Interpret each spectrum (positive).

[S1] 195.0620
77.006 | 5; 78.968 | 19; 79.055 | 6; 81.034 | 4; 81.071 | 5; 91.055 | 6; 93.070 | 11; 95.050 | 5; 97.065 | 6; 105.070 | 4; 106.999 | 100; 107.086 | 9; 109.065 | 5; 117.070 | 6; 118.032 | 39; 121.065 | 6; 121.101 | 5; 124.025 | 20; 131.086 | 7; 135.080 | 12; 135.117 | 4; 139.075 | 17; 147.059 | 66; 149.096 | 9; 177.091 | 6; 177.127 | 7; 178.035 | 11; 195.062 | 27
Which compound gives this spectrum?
Likely formula C6H14N2OS2 ([M+H]+, ion C6H15N2OS2+). Class: Carboxylic acids and derivatives. Eluted at 4.7 min.
Annotated peaks: 195.062 = precursor | 178.035 = C6H12NOS2+ loss of NH3 | 147.059 = C5H11N2OS+ loss of CH4S | 124.025 = C3H10NS2+ loss of C3H5NO | 118.032 = C4H8NOS+ loss of C2H7NS | 106.999 = C3H7S2+ loss of C3H8N2O | 97.065 = C6H9O+ loss of H6N2S2 | 95.050 = C6H7O+ | 81.071 = C6H9+ | 81.034 = C5H5O+ | 79.055 = C6H7+ | 78.968 = CH3S2+ | 77.006 = C2H5OS+
Candidates for C6H14N2OS2 [M+H]+, with the chance of each: CSSCCNC(=O)CCN (in silico), p=0.21 | not listed, p=0.79

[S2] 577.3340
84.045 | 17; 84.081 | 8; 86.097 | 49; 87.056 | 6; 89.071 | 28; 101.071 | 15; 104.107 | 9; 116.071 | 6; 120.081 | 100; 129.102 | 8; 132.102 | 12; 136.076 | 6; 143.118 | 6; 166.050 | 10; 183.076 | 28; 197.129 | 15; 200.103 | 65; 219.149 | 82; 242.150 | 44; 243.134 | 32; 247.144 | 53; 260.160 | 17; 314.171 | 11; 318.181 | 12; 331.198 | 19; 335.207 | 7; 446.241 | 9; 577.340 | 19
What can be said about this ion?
Likely formula C28H44N6O7 ([M+H]+, ion C28H45N6O7+). Class: Carboxylic acids and derivatives. Eluted at 4.6 min.
Annotated peaks: 577.340 = precursor | 446.241 = C22H32N5O5+ | 331.198 = C14H27N4O5+ | 318.181 = C17H24N3O3+ | 314.171 = C14H24N3O5+ | 260.160 = C11H22N3O4+ | 247.144 = C14H19N2O2+ | 243.134 = C11H19N2O4+ | 242.150 = C11H20N3O3+ | 219.149 = C13H19N2O+ | 200.103 = C8H14N3O3+ | 197.129 = C10H17N2O2+ | 183.076 = C8H11N2O3+ | 166.050 = C8H8NO3+ | 143.118 = C7H15N2O+ | 136.076 = C8H10NO+ | 132.102 = C6H14NO2+ | 129.102 = C6H13N2O+ | 120.081 = C8H10N+ | 116.071 = C5H10NO2+ | 104.107 = C5H14NO+ | 101.071 = C4H9N2O+ | 89.071 = C3H9N2O+ | 87.056 = C3H7N2O+ | 86.097 = C5H12N+ | 84.081 = C5H10N+ | 84.045 = C4H6NO+

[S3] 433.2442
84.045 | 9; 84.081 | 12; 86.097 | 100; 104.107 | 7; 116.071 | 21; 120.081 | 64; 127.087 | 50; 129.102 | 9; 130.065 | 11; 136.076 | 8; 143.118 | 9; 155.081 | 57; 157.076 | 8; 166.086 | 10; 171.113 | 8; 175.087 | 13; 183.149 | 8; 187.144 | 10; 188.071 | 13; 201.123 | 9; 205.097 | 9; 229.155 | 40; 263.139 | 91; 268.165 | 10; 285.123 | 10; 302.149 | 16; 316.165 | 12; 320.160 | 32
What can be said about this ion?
Likely formula C22H32N4O5 ([M+H]+, ion C22H33N4O5+). Class: Polypeptides. Eluted at 4.8 min.
Annotated peaks: 320.160 = C16H22N3O4+ | 316.165 = C17H22N3O3+ | 302.149 = C16H20N3O3+ | 285.123 = C16H17N2O3+ | 268.165 = C13H22N3O3+ | 263.139 = C14H19N2O3+ | 229.155 = C11H21N2O3+ | 205.097 = C11H13N2O2+ | 201.123 = C9H17N2O3+ | 188.071 = C11H10NO2+ | 187.144 = C9H19N2O2+ | 183.149 = C10H19N2O+ | 175.087 = C10H11N2O+ | 171.113 = C8H15N2O2+ | 166.086 = C9H12NO2+ | 157.076 = C10H9N2+ | 155.081 = C7H11N2O2+ | 143.118 = C7H15N2O+ | 136.076 = C8H10NO+ | 130.065 = C9H8N+ | 129.102 = C6H13N2O+ | 127.087 = C6H11N2O+ | 120.081 = C8H10N+ | 116.071 = C5H10NO2+ | 104.107 = C5H14NO+ | 86.097 = C5H12N+ | 84.081 = C5H10N+ | 84.045 = C4H6NO+

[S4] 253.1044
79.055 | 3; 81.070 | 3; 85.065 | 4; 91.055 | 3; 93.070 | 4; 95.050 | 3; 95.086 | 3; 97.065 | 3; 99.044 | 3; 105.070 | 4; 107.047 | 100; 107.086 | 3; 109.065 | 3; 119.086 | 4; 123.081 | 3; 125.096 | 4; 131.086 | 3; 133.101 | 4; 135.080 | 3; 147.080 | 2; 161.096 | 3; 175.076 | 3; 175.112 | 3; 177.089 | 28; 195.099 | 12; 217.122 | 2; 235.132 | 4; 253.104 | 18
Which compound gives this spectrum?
Ion formula C11H18NaO5+; adduct and structure open. This ion alone may not settle the call. Eluted at 4.6 min.
Annotated peaks: 253.104 = precursor | 195.099 = C9H16NaO3+ loss of C2H2O2 | 177.089 = C9H14NaO2+ loss of C2H4O3 | 107.047 = C5H8NaO+ | 93.070 = C7H9+

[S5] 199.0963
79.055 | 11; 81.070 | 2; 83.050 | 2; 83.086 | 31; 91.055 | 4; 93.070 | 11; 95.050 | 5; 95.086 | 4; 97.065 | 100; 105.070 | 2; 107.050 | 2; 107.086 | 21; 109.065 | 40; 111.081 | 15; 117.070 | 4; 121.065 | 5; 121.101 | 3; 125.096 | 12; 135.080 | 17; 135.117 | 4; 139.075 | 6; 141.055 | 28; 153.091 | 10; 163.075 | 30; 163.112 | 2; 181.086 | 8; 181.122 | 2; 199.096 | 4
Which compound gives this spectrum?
Ion formula C10H15O4+; adduct and structure open. Eluted at 4.6 min.
Annotated peaks: 199.096 = precursor | 181.086 = C10H13O3+ loss of H2O | 163.075 = C10H11O2+ loss of 2 H2O | 153.091 = C9H13O2+ loss of CH2O2 | 141.055 = C7H9O3+ loss of C3H6O | 139.075 = C8H11O2+ loss of C2H4O2 | 135.080 = C9H11O+ loss of CH2O2 + H2O | 125.096 = C8H13O+ loss of C2H2O3 | 121.065 = C8H9O+ loss of C2H6O3 | 111.081 = C7H11O+ loss of C3H4O3 | 109.065 = C7H9O+ loss of C3H6O3 | 107.086 = C8H11+ loss of C2H4O4 | 97.065 = C6H9O+ | 95.086 = C7H11+ | 95.050 = C6H7O+ | 93.070 = C7H9+ | 91.055 = C7H7+ | 83.086 = C6H11+ | 79.055 = C6H7+

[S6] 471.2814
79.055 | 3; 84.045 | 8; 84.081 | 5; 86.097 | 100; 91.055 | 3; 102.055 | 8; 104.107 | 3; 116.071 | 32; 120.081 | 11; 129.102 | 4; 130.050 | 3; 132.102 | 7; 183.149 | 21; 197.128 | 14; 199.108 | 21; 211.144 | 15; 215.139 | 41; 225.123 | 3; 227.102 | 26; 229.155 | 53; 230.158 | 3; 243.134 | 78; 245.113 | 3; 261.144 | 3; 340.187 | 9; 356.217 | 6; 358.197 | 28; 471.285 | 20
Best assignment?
Likely formula C22H38N4O7 ([M+H]+, ion C22H39N4O7+). Eluted at 4.6 min.
Annotated peaks: 471.285 = precursor | 358.197 = C16H28N3O6+ | 340.187 = C16H26N3O5+ | 243.134 = C11H19N2O4+ | 229.155 = C11H21N2O3+ | 227.102 = C10H15N2O4+ | 215.139 = C10H19N2O3+ | 211.144 = C11H19N2O2+ | 199.108 = C9H15N2O3+ | 197.128 = C10H17N2O2+ | 183.149 = C10H19N2O+ | 132.102 = C6H14NO2+ | 129.102 = C6H13N2O+ | 120.081 = C8H10N+ | 116.071 = C5H10NO2+ | 102.055 = C4H8NO2+ | 86.097 = C5H12N+ | 84.081 = C5H10N+ | 84.045 = C4H6NO+

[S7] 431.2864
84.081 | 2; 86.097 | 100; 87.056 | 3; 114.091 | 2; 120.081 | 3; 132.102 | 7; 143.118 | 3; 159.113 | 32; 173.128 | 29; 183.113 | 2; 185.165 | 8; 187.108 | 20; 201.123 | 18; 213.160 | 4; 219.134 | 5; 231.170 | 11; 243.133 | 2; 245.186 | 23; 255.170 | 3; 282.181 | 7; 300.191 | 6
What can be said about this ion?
Likely formula C20H38N4O6 ([M+H]+, ion C20H39N4O6+). Eluted at 4.6 min.
Annotated peaks: 300.191 = C14H26N3O4+ | 282.181 = C14H24N3O3+ | 245.186 = C12H25N2O3+ | 231.170 = C11H23N2O3+ | 219.134 = C9H19N2O4+ | 201.123 = C9H17N2O3+ | 187.108 = C8H15N2O3+ | 185.165 = C10H21N2O+ | 173.128 = C8H17N2O2+ | 159.113 = C7H15N2O2+ | 132.102 = C6H14NO2+ | 86.097 = C5H12N+

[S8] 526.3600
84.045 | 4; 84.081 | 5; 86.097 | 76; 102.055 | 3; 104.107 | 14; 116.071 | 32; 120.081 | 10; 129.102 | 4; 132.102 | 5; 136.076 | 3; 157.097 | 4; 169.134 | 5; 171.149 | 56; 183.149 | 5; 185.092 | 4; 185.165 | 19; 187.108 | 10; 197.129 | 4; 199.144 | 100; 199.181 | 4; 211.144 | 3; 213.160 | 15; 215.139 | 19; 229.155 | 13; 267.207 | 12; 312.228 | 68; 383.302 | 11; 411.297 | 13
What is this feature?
Likely formula C26H47N5O6 ([M+H]+, ion C26H48N5O6+). Eluted at 4.6 min.
Annotated peaks: 411.297 = C21H39N4O4+ | 383.302 = C20H39N4O3+ | 312.228 = C16H30N3O3+ | 267.207 = C15H27N2O2+ | 229.155 = C11H21N2O3+ | 215.139 = C10H19N2O3+ | 213.160 = C11H21N2O2+ | 199.181 = C11H23N2O+ | 199.144 = C10H19N2O2+ | 197.129 = C10H17N2O2+ | 187.108 = C8H15N2O3+ | 185.165 = C10H21N2O+ | 183.149 = C10H19N2O+ | 171.149 = C9H19N2O+ | 169.134 = C9H17N2O+ | 157.097 = C7H13N2O2+ | 132.102 = C6H14NO2+ | 129.102 = C6H13N2O+ | 120.081 = C8H10N+ | 116.071 = C5H10NO2+ | 104.107 = C5H14NO+ | 86.097 = C5H12N+ | 84.081 = C5H10N+ | 84.045 = C4H6NO+
Candidates for C26H47N5O6 [M+H]+, with the chance of each: CC(C)CC(NC(=O)C(NC(=O)C(N)C(C)C)C(C)C)C(=O)NC(C(=O)N1CCCC1C(=O)O)C(C)C (in silico), p=0.11 | CCC(C)C(NC(=O)C(NC(=O)C(N)C(C)C)C(C)C)C(=O)NC(C(=O)N1CCCC1C(=O)O)C(C)C (in silico), p=0.05 | not listed, p=0.84

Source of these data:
Source given for the study: environmental samples
MS platform: Q Exactive
Extract: PPL solid-phase extraction
Material: seawater dissolved organic matter
Setting: sea foam
Project: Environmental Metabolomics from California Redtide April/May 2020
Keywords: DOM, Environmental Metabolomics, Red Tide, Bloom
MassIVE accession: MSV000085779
